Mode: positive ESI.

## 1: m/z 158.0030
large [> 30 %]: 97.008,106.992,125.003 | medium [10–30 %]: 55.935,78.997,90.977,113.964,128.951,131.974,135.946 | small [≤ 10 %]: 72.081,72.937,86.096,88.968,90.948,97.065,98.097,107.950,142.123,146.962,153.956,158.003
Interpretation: No confident match or formula. RT = 215 s

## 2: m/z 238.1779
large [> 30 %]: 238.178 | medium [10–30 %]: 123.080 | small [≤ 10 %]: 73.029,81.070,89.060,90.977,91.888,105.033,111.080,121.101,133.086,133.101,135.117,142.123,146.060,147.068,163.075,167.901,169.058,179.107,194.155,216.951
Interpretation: Composition C12H25NNaO2+; not identified further. Another ion of the same compound would help confirm this. RT = 215 s.
Assigned peaks: 73.029 C3H5O2+ | 81.070 C6H9+ | 111.080 C7H11O+ | 121.101 C9H13+ | 123.080 C8H11O+ | 133.101 C10H13+ | 135.117 C10H15+ | 142.123 C8H16NO+ (loss of C4H9NaO) | 238.178 C12H25NNaO2+ (precursor)

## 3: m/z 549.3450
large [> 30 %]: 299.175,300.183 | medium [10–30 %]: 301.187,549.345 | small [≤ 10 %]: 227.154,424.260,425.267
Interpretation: Unassigned. RT = 221 s

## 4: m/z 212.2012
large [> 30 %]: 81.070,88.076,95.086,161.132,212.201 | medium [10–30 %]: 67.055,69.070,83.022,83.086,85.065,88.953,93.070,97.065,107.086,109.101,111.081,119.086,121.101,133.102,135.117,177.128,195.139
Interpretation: Composition C13H26NO+; not identified further. RT = 223 s.
Assigned peaks: 67.055 C5H7+ | 69.070 C5H9+ | 81.070 C6H9+ | 83.086 C6H11+ | 85.065 C5H9O+ | 88.076 C4H10NO+ | 93.070 C7H9+ | 95.086 C7H11+ | 97.065 C6H9O+ | 107.086 C8H11+ | 109.101 C8H13+ | 111.081 C7H11O+ | 135.117 C10H15+ (loss of C3H11NO) | 212.201 C13H26NO+ (precursor)

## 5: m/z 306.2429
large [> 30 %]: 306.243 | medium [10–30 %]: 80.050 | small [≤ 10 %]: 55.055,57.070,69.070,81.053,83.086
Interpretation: Composition C19H32NO2+; not identified further. RT = 226 s.
Assigned peaks: 69.070 C5H9+ | 80.050 C5H6N+ | 83.086 C6H11+ | 306.243 C19H32NO2+ (precursor)

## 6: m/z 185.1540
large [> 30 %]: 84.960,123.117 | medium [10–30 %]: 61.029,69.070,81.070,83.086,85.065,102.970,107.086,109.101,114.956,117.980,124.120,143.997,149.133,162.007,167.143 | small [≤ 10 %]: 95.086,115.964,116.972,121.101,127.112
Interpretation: Ion C11H21O2+, likely [M+H]+ of C11H20O2; structure open. RT = 229 s.
Assigned peaks: 61.029 C2H5O2+ | 69.070 C5H9+ | 81.070 C6H9+ | 83.086 C6H11+ | 85.065 C5H9O+ | 95.086 C7H11+ (loss of C4H10O2) | 107.086 C8H11+ (loss of C3H10O2) | 109.101 C8H13+ (loss of C3H8O2) | 121.101 C9H13+ (loss of C2H8O2) | 123.117 C9H15+ (loss of C2H6O2) | 127.112 C8H15O+ (loss of C3H6O) | 149.133 C11H17+ (loss of 2 H2O) | 167.143 C11H19O+ (loss of H2O)

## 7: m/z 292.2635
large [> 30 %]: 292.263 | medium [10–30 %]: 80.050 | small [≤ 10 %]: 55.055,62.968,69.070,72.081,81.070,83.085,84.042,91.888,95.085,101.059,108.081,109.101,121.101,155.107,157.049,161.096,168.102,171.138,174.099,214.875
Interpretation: Composition C19H34NO+; not identified further. RT = 230 s.
Assigned peaks: 55.055 C4H7+ | 69.070 C5H9+ | 72.081 C4H10N+ | 80.050 C5H6N+ | 81.070 C6H9+ | 83.085 C6H11+ | 95.085 C7H11+ | 108.081 C7H10N+ | 109.101 C8H13+ | 121.101 C9H13+ | 292.263 C19H34NO+ (precursor)
Candidates for C19H33NO [M+H]+, with the chance of each: 2-(1-pentylcyclopropyl)-1-(1H-pyrrol-2-yl)heptan-2-ol, CCCCCC(O)(Cc1ccc[nH]1)C1(CCCCC)CC1, p=0.14 | CC(C)C1CCC(C#N)(C2(O)CCC(C)(C)CC2C)CC1, p=0.07 | not listed, p=0.79

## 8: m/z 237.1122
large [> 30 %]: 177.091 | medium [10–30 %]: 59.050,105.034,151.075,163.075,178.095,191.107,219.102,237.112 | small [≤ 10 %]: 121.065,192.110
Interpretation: Ion C13H17O4+, likely [M+H]+ of C13H16O4; structure open. RT = 232 s.
Assigned peaks: 59.050 C3H7O+ | 105.034 C7H5O+ | 121.065 C8H9O+ | 151.075 C9H11O2+ (loss of C4H6O2) | 163.075 C10H11O2+ (loss of C3H6O2) | 177.091 C11H13O2+ (loss of C2H4O2) | 191.107 C12H15O2+ (loss of CH2O2) | 219.102 C13H15O3+ (loss of H2O) | 237.112 C13H17O4+ (precursor)

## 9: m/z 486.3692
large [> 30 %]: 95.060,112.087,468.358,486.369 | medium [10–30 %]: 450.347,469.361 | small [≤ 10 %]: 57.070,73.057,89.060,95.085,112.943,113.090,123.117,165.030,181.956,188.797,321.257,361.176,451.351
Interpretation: Ion C29H48N3O3+, likely [M+H]+ of C29H47N3O3; structure open. Likely class: Steroids and steroid derivatives. RT = 232 s.
Assigned peaks: 95.060 C5H7N2+ | 95.085 C7H11+ | 112.087 C5H10N3+ | 123.117 C9H15+ | 321.257 C24H33+ | 450.347 C29H44N3O+ (loss of 2 H2O) | 468.358 C29H46N3O2+ (loss of H2O) | 486.369 C29H48N3O3+ (precursor)
Candidates for C29H47N3O3 [M+H]+, with the chance of each: CC(CCC(=O)NCCc1cnc[nH]1)C1CCC2C3CC(O)C4CC(O)CCC4(C)C3CCC12C (in silico), p=0.10 | not listed, p=0.90

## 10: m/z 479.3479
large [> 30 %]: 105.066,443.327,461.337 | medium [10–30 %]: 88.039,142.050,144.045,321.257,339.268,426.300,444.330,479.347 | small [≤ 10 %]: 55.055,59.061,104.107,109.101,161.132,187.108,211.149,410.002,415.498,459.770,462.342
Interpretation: Ion C27H47N2O5+, likely [M+H]+ of C27H46N2O5; structure open. Likely class: Steroids and steroid derivatives. RT = 233 s.
Assigned peaks: 55.055 C4H7+ | 59.061 C2H7N2+ | 88.039 C3H6NO2+ | 104.107 C5H14NO+ | 105.066 C3H9N2O2+ | 109.101 C8H13+ | 142.050 C6H8NO3+ | 144.045 C9H6NO+ | 161.132 C12H17+ | 187.108 C8H15N2O3+ | 211.149 C16H19+ | 321.257 C24H33+ | 339.268 C24H35O+ | 426.300 C27H40NO3+ (loss of 2 H2O + NH3) | 443.327 C27H43N2O3+ (loss of 2 H2O) | 461.337 C27H45N2O4+ (loss of H2O) | 479.347 C27H47N2O5+ (precursor)

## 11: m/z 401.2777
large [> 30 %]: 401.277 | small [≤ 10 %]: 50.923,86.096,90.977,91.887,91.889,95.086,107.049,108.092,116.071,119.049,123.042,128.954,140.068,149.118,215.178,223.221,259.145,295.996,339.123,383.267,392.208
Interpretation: Composition C22H38N2NaO3+; not identified further. Another ion of the same compound would help confirm this. RT = 234 s.
Assigned peaks: 86.096 C5H12N+ | 95.086 C7H11+ | 107.049 C7H7O+ | 116.071 C5H10NO2+ | 119.049 C8H7O+ | 123.042 C5H8NaO2+ | 140.068 C5H11NNaO2+ | 149.118 C7H17O3+ | 383.267 C22H36N2NaO2+ (loss of H2O) | 401.277 C22H38N2NaO3+ (precursor)

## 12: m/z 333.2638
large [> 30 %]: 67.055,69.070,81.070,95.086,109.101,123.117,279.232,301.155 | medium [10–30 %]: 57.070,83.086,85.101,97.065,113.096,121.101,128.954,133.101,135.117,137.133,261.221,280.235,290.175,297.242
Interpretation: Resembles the [M+H]+ spectrum of FA 18:1;O2 (m/z 315.2530); the precursor differs by +H2O. Ion formula C18H37O5+. The formula is firmer than the structure. RT = 235 s.
Assigned peaks: 57.070 C4H9+ | 67.055 C5H7+ | 69.070 C5H9+ | 81.070 C6H9+ | 83.086 C6H11+ | 85.101 C6H13+ | 95.086 C7H11+ | 97.065 C6H9O+ | 109.101 C8H13+ | 113.096 C7H13O+ | 121.101 C9H13+ | 123.117 C9H15+ | 133.101 C10H13+ | 135.117 C10H15+ | 137.133 C10H17+ | 261.221 C18H29O+ (loss of H8O4) | 279.232 C18H31O2+ (loss of 3 H2O) | 297.242 C18H33O3+ (loss of 2 H2O)

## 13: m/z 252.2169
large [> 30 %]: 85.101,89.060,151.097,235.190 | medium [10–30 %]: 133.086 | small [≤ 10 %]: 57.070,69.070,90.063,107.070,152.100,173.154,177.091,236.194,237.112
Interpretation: Ion C12H30NO4+, likely [M+NH4]+ of C12H26O4; structure open. Likely class: Organooxygen compounds. RT = 236 s.
Assigned peaks: 57.070 C4H9+ | 69.070 C5H9+ | 85.101 C6H13+ | 89.060 C4H9O2+ | 133.086 C6H13O3+ | 151.097 C6H15O4+ | 173.154 C10H21O2+ (loss of C2H9NO2) | 235.190 C12H27O4+ (loss of NH3)
Candidates for C12H26O4 [M+NH4]+, with the chance of each: 2-[2-(2-hexoxyethoxy)ethoxy]ethanol, CCCCCCOCCOCCOCCO, p=0.30 | 2-[2-[2-(4-methylpentoxy)ethoxy]ethoxy]ethanol, CC(C)CCCOCCOCCOCCO, p=0.16 | not listed, p=0.54

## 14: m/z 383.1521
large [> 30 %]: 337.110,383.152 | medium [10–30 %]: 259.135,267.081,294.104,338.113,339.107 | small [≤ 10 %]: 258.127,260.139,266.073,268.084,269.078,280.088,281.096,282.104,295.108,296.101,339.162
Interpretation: Ion C22H24ClN2O2+, likely [M+H]+ of C22H23ClN2O2; structure open. RT = 237 s.
Assigned peaks: 258.127 C19H16N+ | 259.135 C19H17N+• | 267.081 C17H14ClN+• | 280.088 C18H15ClN+ | 281.096 C18H16ClN+• | 282.104 C18H17ClN+ | 294.104 C19H17ClN+ (loss of C3H7NO2) | 337.110 C20H18ClN2O+ (loss of C2H6O) | 383.152 C22H24ClN2O2+ (precursor)

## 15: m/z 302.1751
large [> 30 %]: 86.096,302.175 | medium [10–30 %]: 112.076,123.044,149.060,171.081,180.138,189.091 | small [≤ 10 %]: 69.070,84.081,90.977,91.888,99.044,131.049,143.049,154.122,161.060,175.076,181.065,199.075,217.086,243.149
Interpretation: Ion C18H24NO3+, likely [M+H]+ of C18H23NO3; structure open. RT = 237 s.
Assigned peaks: 69.070 C5H9+ | 84.081 C5H10N+ | 86.096 C5H12N+ | 99.044 C5H7O2+ | 112.076 C6H10NO+ | 123.044 C7H7O2+ | 131.049 C9H7O+ | 143.049 C10H7O+ | 149.060 C9H9O2+ | 154.122 C9H16NO+ | 161.060 C10H9O2+ | 171.081 C12H11O+ | 175.076 C11H11O2+ | 180.138 C11H18NO+ | 189.091 C12H13O2+ | 199.075 C13H11O2+ | 217.086 C13H13O3+ (loss of C5H11N) | 302.175 C18H24NO3+ (precursor)
Candidates for C18H23NO3 [M+H]+, with the chance of each: O=C(C=CC=CCCc1ccc(O)c(O)c1)N1CCCCC1 (in silico), p=0.22 | not listed, p=0.78

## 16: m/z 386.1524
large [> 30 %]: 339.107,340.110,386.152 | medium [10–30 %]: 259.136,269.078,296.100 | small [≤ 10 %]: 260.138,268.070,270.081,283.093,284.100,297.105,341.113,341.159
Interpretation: No confident match or formula. RT = 238 s

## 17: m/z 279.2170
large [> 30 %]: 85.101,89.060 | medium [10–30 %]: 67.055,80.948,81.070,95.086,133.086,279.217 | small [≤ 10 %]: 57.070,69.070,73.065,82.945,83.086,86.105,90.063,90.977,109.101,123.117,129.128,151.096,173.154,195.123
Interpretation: Composition C14H31O5+; not identified further. Likely class: Organooxygen compounds. RT = 239 s.
Assigned peaks: 57.070 C4H9+ | 67.055 C5H7+ | 69.070 C5H9+ | 73.065 C4H9O+ | 81.070 C6H9+ | 83.086 C6H11+ | 85.101 C6H13+ | 89.060 C4H9O2+ | 95.086 C7H11+ | 109.101 C8H13+ | 123.117 C9H15+ | 129.128 C8H17O+ | 133.086 C6H13O3+ | 151.096 C6H15O4+ | 173.154 C10H21O2+ | 195.123 C8H19O5+ (loss of C6H12) | 279.217 C14H31O5+ (precursor)

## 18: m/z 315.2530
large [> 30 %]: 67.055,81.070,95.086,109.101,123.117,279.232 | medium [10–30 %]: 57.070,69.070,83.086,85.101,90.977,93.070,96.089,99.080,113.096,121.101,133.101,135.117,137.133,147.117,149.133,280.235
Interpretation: Ion C18H35O4+, likely [M+H]+ of C18H34O4; structure open. RT = 240 s.
Assigned peaks: 57.070 C4H9+ | 67.055 C5H7+ | 69.070 C5H9+ | 81.070 C6H9+ | 83.086 C6H11+ | 85.101 C6H13+ | 93.070 C7H9+ | 95.086 C7H11+ | 99.080 C6H11O+ | 109.101 C8H13+ | 113.096 C7H13O+ | 121.101 C9H13+ | 123.117 C9H15+ | 133.101 C10H13+ | 135.117 C10H15+ | 137.133 C10H17+ | 147.117 C11H15+ | 149.133 C11H17+ | 279.232 C18H31O2+ (loss of 2 H2O)
Candidates for C18H34O4 [M+H]+, with the chance of each: 18-hydroxy-(9,10)-epoxy-octadecanoate, O=C(O)CCCCCCCC1OC1CCCCCCCCO, p=0.10 | not listed, p=0.90

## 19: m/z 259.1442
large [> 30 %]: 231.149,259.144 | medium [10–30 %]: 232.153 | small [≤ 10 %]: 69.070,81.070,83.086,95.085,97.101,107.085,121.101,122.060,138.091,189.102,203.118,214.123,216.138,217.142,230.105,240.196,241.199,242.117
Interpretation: Composition C15H19N2O2+; not identified further. RT = 244 s.
Assigned peaks: 69.070 C5H9+ | 95.085 C7H11+ | 121.101 C9H13+ | 122.060 C7H8NO+ | 138.091 C8H12NO+ | 189.102 C11H13N2O+ (loss of C4H6O) | 203.118 C12H15N2O+ (loss of C3H4O) | 214.123 C14H16NO+ (loss of CH3NO) | 216.138 C14H18NO+ (loss of HNCO) | 231.149 C14H19N2O+ (loss of CO) | 242.117 C15H16NO2+ (loss of NH3) | 259.144 C15H19N2O2+ (precursor)

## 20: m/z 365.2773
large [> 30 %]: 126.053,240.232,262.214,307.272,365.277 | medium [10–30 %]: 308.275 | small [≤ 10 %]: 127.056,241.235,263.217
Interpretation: Lauramidopropyl betaine, CCCCCCCCCCCC(=O)NCCC[N+](C)(C)CC(=O)[O-] or a close isomer (C19H38N2O3, [M+Na]+). Likely class: Carboxylic acids and derivatives. RT = 253 s.
Assigned peaks: 126.053 C4H9NNaO2+ | 240.232 C15H30NO+ | 262.214 C15H29NNaO+ | 307.272 C17H36N2NaO+ (loss of C2H2O2) | 365.277 C19H38N2NaO3+ (precursor)
Candidates for C19H38N2O3 [M+Na]+, with the chance of each: Lauramidopropyl betaine, CCCCCCCCCCCC(=O)NCCC[N+](C)(C)CC(=O)[O-], p=0.93 | not listed, p=0.07

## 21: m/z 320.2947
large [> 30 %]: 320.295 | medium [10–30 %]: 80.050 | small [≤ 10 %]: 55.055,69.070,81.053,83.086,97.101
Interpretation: Ion C21H38NO+, likely [M]+ of C21H38NO; structure open. Likely class: Pyridines and derivatives. RT = 253 s.
Assigned peaks: 55.055 C4H7+ | 69.070 C5H9+ | 80.050 C5H6N+ | 83.086 C6H11+ | 320.295 C21H38NO+ (precursor)
Candidates for C21H38NO [M]+, with the chance of each: 16-pyridin-1-ium-1-ylhexadecan-1-ol, OCCCCCCCCCCCCCCCC[n+]1ccccc1, p=0.16 | not listed, p=0.84

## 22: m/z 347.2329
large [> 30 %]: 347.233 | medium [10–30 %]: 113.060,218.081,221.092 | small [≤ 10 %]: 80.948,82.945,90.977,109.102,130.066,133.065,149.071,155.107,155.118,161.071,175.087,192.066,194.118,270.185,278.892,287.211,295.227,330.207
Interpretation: Ion C20H31N2O3+, likely [M+H]+ of C20H30N2O3; structure open. RT = 258 s.
Assigned peaks: 109.102 C8H13+ | 113.060 C6H9O2+ | 130.066 C9H8N+ | 133.065 C9H9O+ | 149.071 C8H9N2O+ | 155.107 C9H15O2+ | 155.118 C8H15N2O+ | 161.071 C9H9N2O+ | 175.087 C10H11N2O+ | 192.066 C10H10NO3+ | 194.118 C11H16NO2+ | 218.081 C12H12NO3+ | 221.092 C11H13N2O3+ | 270.185 C18H24NO+ (loss of C2H7NO2) | 287.211 C18H27N2O+ (loss of C2H4O2) | 330.207 C20H28NO3+ (loss of NH3) | 347.233 C20H31N2O3+ (precursor)

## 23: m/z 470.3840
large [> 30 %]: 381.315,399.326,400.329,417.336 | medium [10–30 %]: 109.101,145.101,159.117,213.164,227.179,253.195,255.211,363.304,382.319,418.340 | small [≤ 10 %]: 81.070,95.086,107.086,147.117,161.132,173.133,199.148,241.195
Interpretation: Ion C27H52NO5+, likely [M+NH4]+ of C27H48O5; structure open. Likely class: Steroids and steroid derivatives. RT = 260 s.
Assigned peaks: 81.070 C6H9+ | 95.086 C7H11+ | 107.086 C8H11+ | 109.101 C8H13+ | 145.101 C11H13+ | 147.117 C11H15+ | 159.117 C12H15+ | 161.132 C12H17+ | 173.133 C13H17+ | 199.148 C15H19+ | 213.164 C16H21+ | 227.179 C17H23+ | 241.195 C18H25+ | 253.195 C19H25+ | 255.211 C19H27+ | 381.315 C27H41O+ (loss of H11NO4) | 399.326 C27H43O2+ (loss of H9NO3) | 417.336 C27H45O3+ (loss of 2 H2O + NH3)
Candidates for C27H48O5 [M+NH4]+, with the chance of each: 5beta-Bufol, CC(CCCC(C)(O)CO)C1CCC2C3C(O)CC4CC(O)CCC4(C)C3CC(O)C12C, p=0.14 | 5b-Cholestane-3a,7a,12a,24,25-pentol, CC(CCC(O)C(C)(C)O)C1CCC2C3C(O)CC4CC(O)CCC4(C)C3CC(O)C12C, p=0.08 | 5b-Cholestane-3a,7a,12a,23R,25-pentol, CC(CC(O)CC(C)(C)O)C1CCC2C3C(O)CC4CC(O)CCC4(C)C3CC(O)C12C, p=0.05 | 5beta-cholestane-3alpha,7alpha,12alpha,24,26-pentol, CC(CO)C(O)CCC(C)C1CCC2C3C(O)CC4CC(O)CCC4(C)C3CC(O)C12C, p=0.04 | not listed, p=0.69

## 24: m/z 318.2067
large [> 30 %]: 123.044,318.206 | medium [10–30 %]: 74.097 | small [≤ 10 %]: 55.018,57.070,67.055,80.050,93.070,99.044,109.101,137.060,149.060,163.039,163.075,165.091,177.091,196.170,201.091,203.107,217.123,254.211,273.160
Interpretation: Composition C19H28NO3+; not identified further. Likely class: Phenols. RT = 262 s.
Assigned peaks: 55.018 C3H3O+ | 57.070 C4H9+ | 67.055 C5H7+ | 74.097 C4H12N+ | 80.050 C5H6N+ | 93.070 C7H9+ | 99.044 C5H7O2+ | 109.101 C8H13+ | 123.044 C7H7O2+ | 137.060 C8H9O2+ | 149.060 C9H9O2+ | 163.039 C9H7O3+ | 163.075 C10H11O2+ | 165.091 C10H13O2+ | 177.091 C11H13O2+ | 196.170 C12H22NO+ | 201.091 C13H13O2+ | 203.107 C13H15O2+ | 217.123 C14H17O2+ | 318.206 C19H28NO3+ (precursor)

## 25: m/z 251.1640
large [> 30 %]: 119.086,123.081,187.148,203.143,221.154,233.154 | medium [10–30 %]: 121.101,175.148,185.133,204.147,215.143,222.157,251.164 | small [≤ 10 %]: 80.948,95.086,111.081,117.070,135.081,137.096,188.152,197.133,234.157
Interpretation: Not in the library, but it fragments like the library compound (CC(C(=O)O)=C1CCC2(C)CCC(O)C(C)C2C1=O) offset by -15.9949 = -O. Formula C15H22O3, [M+H]+. The link is tentative. RT = 265 s.
Assigned peaks: 95.086 C7H11+ | 111.081 C7H11O+ | 119.086 C9H11+ | 121.101 C9H13+ | 123.081 C8H11O+ | 137.096 C9H13O+ | 175.148 C13H19+ (loss of C2H4O3) | 185.133 C14H17+ (loss of CH6O3) | 187.148 C14H19+ (loss of CH2O2 + H2O) | 203.143 C14H19O+ (loss of CH4O2) | 215.143 C15H19O+ (loss of 2 H2O) | 221.154 C14H21O2+ (loss of CH2O) | 233.154 C15H21O2+ (loss of H2O) | 251.164 C15H23O3+ (precursor)

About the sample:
Source: Homo sapiens
Mass spectrometer: Q Exactive
Method: positive mode, Q Exactive
Material: stool
Clinical group: schizophrenia
Title: Schizophrenia and aging study
Tags: Metabolomics, Stool, LC/MS
